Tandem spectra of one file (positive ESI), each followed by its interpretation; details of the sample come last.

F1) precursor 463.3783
Large, over 50%: 81.0706 [C6H9+] 83.0862 [C6H11+] 95.0861 [C7H11+] 97.1017 [C7H13+] 107.0860 [C8H11+] 109.1015 [C8H13+] 111.0808 [C7H11O+] 125.0964 [C8H13O+] 135.1170 [C10H15+] 153.1273 [C10H17O+] 265.2528 [C18H33O+]
Medium, 10 to 50%: 85.1018 [C6H13+] 93.0705 [C7H9+] 97.0653 [C6H9O+] 99.0810 [C6H11O+] 111.1172 [C8H15+] 121.1014 [C9H13+] 123.0808 [C8H11O+] 123.1171 [C9H15+] 135.0809 [C9H11O+] 137.0961 [C9H13O+] 137.1326 [C10H17+] 139.1119 [C9H15O+] 149.1326 [C11H17+] 151.0756 [C9H11O2+] 151.1482 [C11H19+] 153.0911 [C9H13O2+] 163.1119 [C11H15O+] 163.1483 [C12H19+] 165.0912 [C10H13O2+] 171.1017 [C9H15O3+] 181.1224 [C11H17O2+] 199.1330 [C11H19O3+] 247.2420 [C18H31+] 263.2368 [C18H31O+] 445.3735
Assignment: Likely formula C29H50O4 ([M+H]+, ion C29H51O4+). RT = 11.5 min

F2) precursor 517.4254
Large, over 50%: 95.0861 [C7H11+] 97.0289 [C5H5O2+] 99.0809 [C6H11O+] 109.1016 [C8H13+] 121.1015 [C9H13+] 123.1171 [C9H15+] 161.1326 [C12H17+]
Medium, 10 to 50%: 81.0705 [C6H9+] 83.0862 [C6H11+] 93.0704 [C7H9+] 97.1016 [C7H13+] 105.0703 [C8H9+] 107.0859 [C8H11+] 119.0858 [C9H11+] 133.1014 [C10H13+] 135.1170 [C10H15+] 137.1325 [C10H17+] 147.1170 [C11H15+] 149.0962 [C10H13O+] 149.1327 [C11H17+] 159.1170 [C12H15+] 167.1432 [C11H19O+] 173.1326 [C13H17+] 175.1485 [C13H19+] 179.1431 [C12H19O+] 205.1224 [C13H17O2+] 223.1329 [C13H19O3+] 233.1538 [C15H21O2+] 245.1536 [C16H21O2+] 251.1640 [C15H23O3+] 263.1643 [C16H23O3+] 265.1412 281.1747 [C16H25O4+]
Small, up to 10%: 111.1172 [C8H15+] 145.1012 [C11H13+] 187.1121 [C13H15O+]
Assignment: The ion is C33H57O4+. RT = 11.8 min

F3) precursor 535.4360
Large, over 50%: 95.0860 [C7H11+] 99.0809 [C6H11O+] 109.1015 [C8H13+] 121.1014 [C9H13+] 123.1170 [C9H15+] 165.1638 [C12H21+]
Medium, 10 to 50%: 81.0341 [C5H5O+] 81.0705 [C6H9+] 83.0498 [C5H7O+] 83.0861 [C6H11+] 85.1018 [C6H13+] 93.0704 [C7H9+] 97.1017 [C7H13+] 105.0702 [C8H9+] 107.0859 [C8H11+] 109.0652 [C7H9O+] 111.0808 [C7H11O+] 111.1172 [C8H15+] 119.0858 [C9H11+] 123.0808 [C8H11O+] 133.1013 [C10H13+] 135.1169 [C10H15+] 137.1326 [C10H17+] 143.0703 [C7H11O3+] 145.1012 [C11H13+] 147.1169 [C11H15+] 149.1325 [C11H17+] 159.1169 [C12H15+] 163.1118 [C11H15O+] 163.1481 [C12H19+] 177.1275 [C12H17O+] 205.1224 [C13H17O2+] 223.1326 [C13H19O3+] 247.2419 [C18H31+] 263.2370 [C18H31O+] 265.2526 [C18H33O+]
Assignment: Likely formula C33H58O5 ([M+H]+, ion C33H59O5+). RT = 11.7 min

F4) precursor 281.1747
Large, over 50%: 97.0289 [C5H5O2+] 109.1015 [C8H13+] 121.1014 [C9H13+] 161.1325 [C12H17+]
Medium, 10 to 50%: 81.0705 [C6H9+] 93.0704 [C7H9+] 95.0860 [C7H11+] 105.0702 [C8H9+] 107.0859 [C8H11+] 119.0858 [C9H11+] 125.0599 [C7H9O2+] 133.1013 [C10H13+] 135.1169 [C10H15+] 149.1325 [C11H17+] 159.1169 [C12H15+] 167.1430 [C11H19O+] 175.1481 [C13H19+] 179.1430 [C12H19O+] 187.1118 [C13H15O+ (C3H10O3 lost)] 205.1223 [C13H17O2+ (C3H8O2 lost)] 223.1328 [C13H19O3+ (C3H6O lost)]
Small, up to 10%: 97.0652 [C6H9O+] 123.0806 [C8H11O+] 123.1169 [C9H15+] 145.1012 [C11H13+] 147.0805 [C10H11O+] 147.1168 [C11H15+] 149.0962 [C10H13O+] 153.0546 [C8H9O3+] 157.1013 165.0911 [C10H13O2+] 173.1326 [C13H17+] 177.1274 [C12H17O+] 227.1429 [C16H19O+ (3 H2O lost)] 245.1536 [C16H21O2+ (2 H2O lost)] 263.1640 [C16H23O3+ (H2O lost)]
Assignment: The ion is C16H25O4+. RT = 11.8 min

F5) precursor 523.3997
Large, over 50%: 99.0809 [C6H11O+] 123.1171 [C9H15+] 155.1067 [C9H15O2+]
Medium, 10 to 50%: 81.0705 [C6H9+] 83.0862 [C6H11+] 93.0704 [C7H9+] 95.0861 [C7H11+] 97.0653 [C6H9O+] 97.1017 [C7H13+] 107.0860 [C8H11+] 109.1016 [C8H13+] 111.0808 [C7H11O+] 111.1172 [C8H15+] 123.0808 [C8H11O+] 125.0963 [C8H13O+] 135.1170 [C10H15+] 137.1326 [C10H17+] 153.0911 [C9H13O2+] 153.1274 [C10H17O+] 181.1224 [C11H17O2+] 211.1329 [C12H19O3+] 229.1073 [C11H17O5+] 257.1383 [C13H21O5+]
Small, up to 10%: 85.1018 [C6H13+] 119.0857 [C9H11+] 121.1015 [C9H13+] 133.1012 [C10H13+] 135.0807 [C9H11O+] 137.0963 [C9H13O+] 147.1170 [C11H15+] 151.1482 [C11H19+] 163.1117 [C11H15O+] 165.1273 [C11H17O+] 165.1639 [C12H21+] 229.1425 249.2578 [C18H33+]
Assignment: Ion formula probably C31H55O6+. RT = 12.0 min

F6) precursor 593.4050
Large, over 50%: 95.0860 [C7H11+] 109.1015 [C8H13+] 111.1172 [C8H15+] 237.1122 [C13H17O4+] 265.1070 [C14H17O5+] 283.1176 [C14H19O6+] 339.1779 533.4178
Medium, 10 to 50%: 81.0705 [C6H9+] 83.0861 [C6H11+] 85.1018 [C6H13+] 93.0704 [C7H9+] 97.0653 [C6H9O+] 97.1017 [C7H13+] 99.0809 [C6H11O+] 107.0859 [C8H11+] 111.0808 [C7H11O+] 121.1014 [C9H13+] 123.0807 [C8H11O+] 123.1170 [C9H15+] 125.0962 [C8H13O+] 135.1170 [C10H15+] 137.0962 [C9H13O+] 149.1326 [C11H17+] 155.1067 [C9H15O2+] 175.0238 [C6H7O6+] 187.0606 [C8H11O5+] 223.2056 [C15H27O+] 247.0964 [C14H15O4+] 279.1568 287.1278 [C17H19O4+] 305.1382 [C17H21O5+] 323.1489 [C17H23O6+] 341.1595 [C17H25O7+] 557.3834 [C34H53O6+ (2 H2O lost)] 575.4227
Assignment: The ion is C34H57O8+. RT = 11.8 min

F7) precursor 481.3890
Large, over 50%: 111.1172 [C8H15+] 155.1067 [C9H15O2+] 165.1274 [C11H17O+] 211.1329 [C12H19O3+]
Medium, 10 to 50%: 81.0705 [C6H9+] 83.0861 [C6H11+] 85.1018 [C6H13+] 93.0704 [C7H9+] 95.0860 [C7H11+] 97.0653 [C6H9O+] 97.1017 [C7H13+] 99.0809 [C6H11O+] 107.0859 [C8H11+] 109.1016 [C8H13+] 111.0808 [C7H11O+] 121.1014 [C9H13+] 123.0807 [C8H11O+] 123.1170 [C9H15+] 125.0963 [C8H13O+] 125.1326 [C9H17+] 135.1169 [C10H15+] 137.0962 [C9H13O+] 137.1325 [C10H17+] 147.1169 [C11H15+] 149.1325 [C11H17+] 151.1481 [C11H19+] 153.0911 [C9H13O2+] 153.1274 [C10H17O+] 165.1639 [C12H21+] 193.1224 [C12H17O2+] 199.1330 [C11H19O3+] 205.1951 [C15H25+] 223.2056 [C15H27O+] 229.1435 [C12H21O4+] 445.3675 [C29H49O3+ (2 H2O lost)] 463.3783 [C29H51O4+ (H2O lost)]
Assignment: Ion formula probably C29H53O5+. RT = 11.7 min

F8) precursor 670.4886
Large, over 50%: 236.1494 [C10H22NO5+] 652.4785 [C37H66NO8+ (H2O lost)]
Medium, 10 to 50%: 144.1020 [C7H14NO2+] 370.2226 [C19H32NO6+] 388.2331 [C19H34NO7+] 500.3949 [C28H54NO6+] 670.4873 [C37H68NO9+ precursor]
Small, up to 10%: 162.1126 [C7H16NO3+] 252.1441 482.3840 [C28H52NO5+]
Assignment: Ion formula probably C37H68NO9+. RT = 11.5 min

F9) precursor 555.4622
Large, over 50%: 81.0705 [C6H9+] 95.0861 [C7H11+] 99.0810 [C6H11O+] 109.1016 [C8H13+] 123.1171 [C9H15+] 145.1015 [C11H13+]
Medium, 10 to 50%: 83.0862 [C6H11+] 85.0654 [C5H9O+] 93.0704 [C7H9+] 97.0654 [C6H9O+] 97.1018 [C7H13+] 105.0704 [C8H9+] 107.0860 [C8H11+] 109.0652 [C7H9O+] 119.0858 [C9H11+] 121.1014 [C9H13+] 133.1014 [C10H13+] 135.1170 [C10H15+] 137.1327 [C10H17+] 143.0704 [C7H11O3+] 147.1170 [C11H15+] 149.1326 [C11H17+] 159.1171 [C12H15+] 161.1326 [C12H17+] 171.1169 [C13H15+] 173.1325 [C13H17+] 175.1483 [C13H19+] 189.1276 [C13H17O+] 207.1381 [C13H19O2+] 225.1485 [C13H21O3+] 243.1592 [C13H23O4+] 253.1796 [C15H25O3+] 265.1796 [C16H25O3+] 283.1902 [C16H27O4+] 301.2009 [C16H29O5+] 319.2117 [C16H31O6+]
Assignment: Level 4: C33H62O6 | [M+H]+. RT = 11.7 min

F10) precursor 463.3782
Large, over 50%: 95.0861 [C7H11+] 99.0810 [C6H11O+] 107.0859 [C8H11+] 109.1016 [C8H13+] 121.1014 [C9H13+] 123.1171 [C9H15+] 135.1169 [C10H15+]
Medium, 10 to 50%: 81.0705 [C6H9+] 83.0861 [C6H11+] 93.0704 [C7H9+] 97.0653 [C6H9O+] 97.1017 [C7H13+] 111.0808 [C7H11O+] 111.1171 [C8H15+] 123.0807 [C8H11O+] 125.0963 [C8H13O+] 133.1015 [C10H13+] 137.1326 [C10H17+] 141.0912 [C8H13O2+] 147.1171 [C11H15+] 149.1325 [C11H17+] 151.0754 [C9H11O2+] 151.1481 [C11H19+] 153.0910 [C9H13O2+] 153.1275 [C10H17O+] 163.1481 [C12H19+] 165.1637 [C12H21+] 177.1640 [C13H21+] 181.1225 [C11H17O2+] 191.1794 [C14H23+] 199.1333 [C11H19O3+] 239.1639 [C14H23O3+] 247.2422 [C18H31+] 263.2371 [C18H31O+] 265.2527 [C18H33O+] 445.3646
Assignment: Ion formula probably C29H51O4+. RT = 11.8 min

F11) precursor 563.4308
Large, over 50%: 95.0860 [C7H11+] 109.1015 [C8H13+] 143.0339 [C6H7O4+] 251.1277 [C14H19O4+] 291.1590 [C17H23O4+]
Medium, 10 to 50%: 81.0705 [C6H9+] 83.0861 [C6H11+] 93.0704 [C7H9+] 97.1017 [C7H13+] 99.0809 [C6H11O+] 107.0858 [C8H11+] 121.1014 [C9H13+] 123.1170 [C9H15+] 125.0234 [C6H5O3+] 137.1325 [C10H17+] 149.1326 [C11H17+] 157.0496 [C7H9O4+] 161.1325 [C12H17+] 171.0652 [C8H11O4+] 185.0809 [C9H13O4+] 199.0601 [C9H11O5+] 211.0965 [C11H15O4+] 229.1066 [C11H17O5+] 237.1120 [C13H17O4+] 269.1382 [C14H21O5+] 279.1590 [C16H23O4+] 297.1696 [C16H25O5+] 309.1307 309.1693 327.1800 [C17H27O6+]
Small, up to 10%: 119.0858 [C9H11+] 133.1013 [C10H13+] 135.1169 [C10H15+] 233.1165 503.2434 535.2700
Assignment: Ion formula probably C34H59O6+. RT = 11.8 min

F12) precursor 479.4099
Large, over 50%: 99.0809 [C6H11O+] 109.1016 [C8H13+] 123.0807 [C8H11O+] 123.1170 [C9H15+] 155.1067 [C9H15O2+]
Medium, 10 to 50%: 81.0705 [C6H9+] 83.0861 [C6H11+] 85.1018 [C6H13+] 93.0704 [C7H9+] 95.0860 [C7H11+] 97.0653 [C6H9O+] 97.1017 [C7H13+] 107.0859 [C8H11+] 111.0808 [C7H11O+] 111.1172 [C8H15+] 119.0858 [C9H11+] 121.1014 [C9H13+] 125.0963 [C8H13O+] 135.1169 [C10H15+] 137.0962 [C9H13O+] 137.1325 [C10H17+] 149.1325 [C11H17+] 167.1431 [C11H19O+] 169.1223 [C10H17O2+] 185.1173 [C10H17O3+] 195.1381 [C12H19O2+] 209.1537 [C13H21O2+] 213.1484 [C12H21O3+] 223.2056 [C15H27O+] 227.1641 [C13H23O3+]
Small, up to 10%: 151.1482 [C11H19+] 163.1481 [C12H19+] 165.1640 [C12H21+] 177.1275 [C12H17O+] 205.1951 [C15H25+] 443.3882 [C30H51O2+ (2 H2O lost)]
Assignment: Likely formula C30H54O4 ([M+H]+, ion C30H55O4+). RT = 12.0 min

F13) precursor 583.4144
Large, over 50%: 107.0859 [C8H11+] 109.1016 [C8H13+] 119.0858 [C9H11+] 133.1013 [C10H13+] 145.1013 [C11H13+] 147.1169 [C11H15+]
Medium, 10 to 50%: 81.0705 [C6H9+] 93.0704 [C7H9+] 95.0861 [C7H11+] 105.0703 [C8H9+] 121.1014 [C9H13+] 123.1170 [C9H15+] 131.0858 [C10H11+] 133.0650 [C9H9O+] 135.0806 [C9H11O+] 135.1170 [C10H15+] 137.0961 [C9H13O+] 143.0857 [C11H11+] 157.1013 [C12H13+] 159.1170 [C12H15+] 161.1325 [C12H17+] 165.1275 169.1011 [C13H13+] 171.1170 [C13H15+] 173.1326 [C13H17+] 175.1482 [C13H19+] 183.1170 [C14H15+] 185.1325 [C14H17+] 187.1482 [C14H19+] 195.1171 [C15H15+] 197.1325 [C15H17+] 203.1431 209.1326 [C16H17+] 211.1482 [C16H19+] 223.1482 [C17H19+] 583.4100 [C40H55O3+ precursor]
Assignment: Level 3: related to the [M+H]+ ion of Astaxanthin, CC(C=CC=C(C)C=CC1C(C)C(=O)C(=O)CC1(C)C)=CC=CC=C(C)C=CC=C(C)C=CC1C(C)C(=O)C(=O)CC1(C)C, with +H2 -O (-13.9793 Da). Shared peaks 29, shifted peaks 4. Ion C40H55O3+, neutral C40H54O3. Most simply a carbonyl reduced to CH2, position undetermined. The formula is firmer than the structure. RT = 11.8 min

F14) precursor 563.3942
Large, over 50%: 95.0861 [C7H11+] 99.0809 [C6H11O+] 109.1016 [C8H13+] 123.1171 [C9H15+] 223.0965 [C12H15O4+]
Medium, 10 to 50%: 81.0705 [C6H9+] 83.0862 [C6H11+] 93.0704 [C7H9+] 97.1017 [C7H13+] 107.0859 [C8H11+] 111.1172 [C8H15+] 121.1016 [C9H13+] 131.0341 [C5H7O4+] 141.0910 [C8H13O2+] 175.0238 [C6H7O6+] 187.0604 [C8H11O5+] 233.0810 [C13H13O4+] 237.1119 [C13H17O4+] 247.0966 [C14H15O4+] 251.0914 [C13H15O5+] 261.1124 [C15H17O4+] 265.1071 [C14H17O5+] 269.1021 [C13H17O6+] 273.1124 [C16H17O4+] 279.1226 [C15H19O5+] 283.1176 [C14H19O6+] 297.1336 [C15H21O6+] 327.1438 [C16H23O7+] 503.2435
Small, up to 10%: 97.0653 [C6H9O+] 105.0703 [C8H9+] 125.0964 [C8H13O+] 133.1013 [C10H13+] 137.1325 [C10H17+] 151.1481 [C11H19+] 309.1310
Assignment: Ion formula probably C33H55O7+. RT = 11.7 min

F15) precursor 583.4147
Large, over 50%: 107.0860 [C8H11+] 109.1016 [C8H13+] 119.0858 [C9H11+] 133.0650 [C9H9O+] 145.1014 [C11H13+] 147.1170 [C11H15+]
Medium, 10 to 50%: 81.0706 [C6H9+] 93.0704 [C7H9+] 95.0861 [C7H11+] 105.0703 [C8H9+] 121.1015 [C9H13+] 123.1171 [C9H15+] 131.0856 [C10H11+] 133.1013 [C10H13+] 135.0806 [C9H11O+] 135.1169 [C10H15+] 143.0857 [C11H11+] 157.1013 [C12H13+] 159.1169 [C12H15+] 161.1326 [C12H17+] 165.1276 169.1014 [C13H13+] 171.1169 [C13H15+] 173.1325 [C13H17+] 175.1484 [C13H19+] 183.1170 [C14H15+] 185.1326 [C14H17+] 187.1481 [C14H19+] 191.1433 195.1170 [C15H15+] 197.1329 [C15H17+] 203.1432 205.1589 209.1326 [C16H17+] 221.1540 583.4102 [C40H55O3+ precursor]
Assignment: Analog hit: Astaxanthin | CC(C=CC=C(C)C=CC1C(C)C(=O)C(=O)CC1(C)C)=CC=CC=C(C)C=CC=C(C)C=CC1C(C)C(=O)C(=O)CC1(C)C | [M+H]+ | delta -13.9793 | +H2 -O. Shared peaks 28, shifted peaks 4. Formula C40H54O3, [M+H]+. Reads as a carbonyl reduced to CH2. The formula is firmer than the structure. RT = 11.9 min

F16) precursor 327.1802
Large, over 50%: 109.1014 [C8H13+] 143.0339 [C6H7O4+] 171.0651 [C8H11O4+] 251.1276 [C14H19O4+ (C3H8O2 lost)]
Medium, 10 to 50%: 81.0704 [C6H9+] 93.0703 [C7H9+] 95.0860 [C7H11+] 107.0858 [C8H11+] 109.0651 [C7H9O+] 121.1013 [C9H13+] 123.0805 [C8H11O+] 125.0234 [C6H5O3+] 149.1324 [C11H17+] 153.0546 [C8H9O3+] 157.0495 [C7H9O4+] 161.1324 [C12H17+] 185.0808 [C9H13O4+] 199.0600 [C9H11O5+] 211.0963 [C11H15O4+] 291.1588 [C17H23O4+ (2 H2O lost)]
Small, up to 10%: 83.0133 [C4H3O2+] 97.0288 [C5H5O2+] 97.0652 [C6H9O+] 105.0702 [C8H9+] 119.0857 [C9H11+] 125.0597 [C7H9O2+] 131.0340 [C5H7O4+] 135.1168 [C10H15+] 167.0702 [C9H11O3+] 183.1017 [C10H15O3+] 199.0959 229.1063 233.1171 [C14H17O3+ (C3H10O3 lost)] 235.0964 269.1380 309.1693
Assignment: Likely formula C17H26O6 ([M+H]+, ion C17H27O6+). RT = 11.8 min

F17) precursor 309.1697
Large, over 50%: 107.0860 [C8H11+] 109.1016 [C8H13+] 121.1015 [C9H13+] 143.0340 [C6H7O4+] 211.0966 [C11H15O4+ (C6H10O lost)]
Medium, 10 to 50%: 79.0549 [C6H7+] 81.0705 [C6H9+] 83.0134 [C4H3O2+] 91.0547 [C7H7+] 93.0704 [C7H9+] 95.0861 [C7H11+] 97.0289 [C5H5O2+] 97.0653 [C6H9O+] 105.0702 [C8H9+] 109.0652 [C7H9O+] 119.0858 [C9H11+] 121.0651 [C8H9O+] 123.0444 [C7H7O2+] 123.0807 [C8H11O+] 125.0236 [C6H5O3+] 133.1013 [C10H13+] 135.1172 [C10H15+] 149.1326 [C11H17+] 153.0548 [C8H9O3+] 157.0497 [C7H9O4+] 161.1326 [C12H17+] 165.0910 [C10H13O2+] 167.0704 [C9H11O3+] 171.0654 [C8H11O4+] 183.1019 [C10H15O3+] 185.0811 [C9H13O4+] 199.0601 [C9H11O5+] 229.1062 251.1279 [C14H19O4+ (C3H6O lost)] 291.1591 [C17H23O4+ (H2O lost)] 309.1693 [C17H25O5+ precursor]
Assignment: The ion is C17H25O5+. RT = 12.0 min

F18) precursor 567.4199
Large, over 50%: 93.0704 [C7H9+] 95.0861 [C7H11+] 105.0703 [C8H9+] 107.0859 [C8H11+] 109.1016 [C8H13+] 119.0858 [C9H11+] 121.1015 [C9H13+] 133.1013 [C10H13+] 145.1013 [C11H13+] 157.1013 [C12H13+] 165.1275 [C11H17O+]
Medium, 10 to 50%: 81.0705 [C6H9+] 87.0923 91.0548 [C7H7+] 95.0496 [C6H7O+] 123.1171 [C9H15+] 131.0857 [C10H11+] 133.0650 [C9H9O+] 135.1170 [C10H15+] 143.0857 [C11H11+] 147.1169 [C11H15+] 159.1169 [C12H15+] 169.1013 [C13H13+] 171.1169 [C13H15+] 173.1326 [C13H17+] 175.1483 [C13H19+] 183.1169 [C14H15+] 185.1327 [C14H17+] 187.1482 [C14H19+] 191.1427 [C13H19O+] 195.1170 [C15H15+] 197.1326 [C15H17+] 199.1485 [C15H19+] 209.1328 [C16H17+] 211.1484 [C16H19+] 223.1484 [C17H19+]
Assignment: The ion is C40H55O2+. RT = 11.7 min

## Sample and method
Source given for the study: environmental samples
Mass spectrometer: Q Exactive
Study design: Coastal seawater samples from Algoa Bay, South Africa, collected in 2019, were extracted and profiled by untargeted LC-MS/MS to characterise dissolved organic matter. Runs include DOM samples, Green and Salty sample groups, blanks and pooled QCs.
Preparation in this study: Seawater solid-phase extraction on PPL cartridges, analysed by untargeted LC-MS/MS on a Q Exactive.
Material: coastal sea water DOM
Extract: PPL solid-phase extraction
Study: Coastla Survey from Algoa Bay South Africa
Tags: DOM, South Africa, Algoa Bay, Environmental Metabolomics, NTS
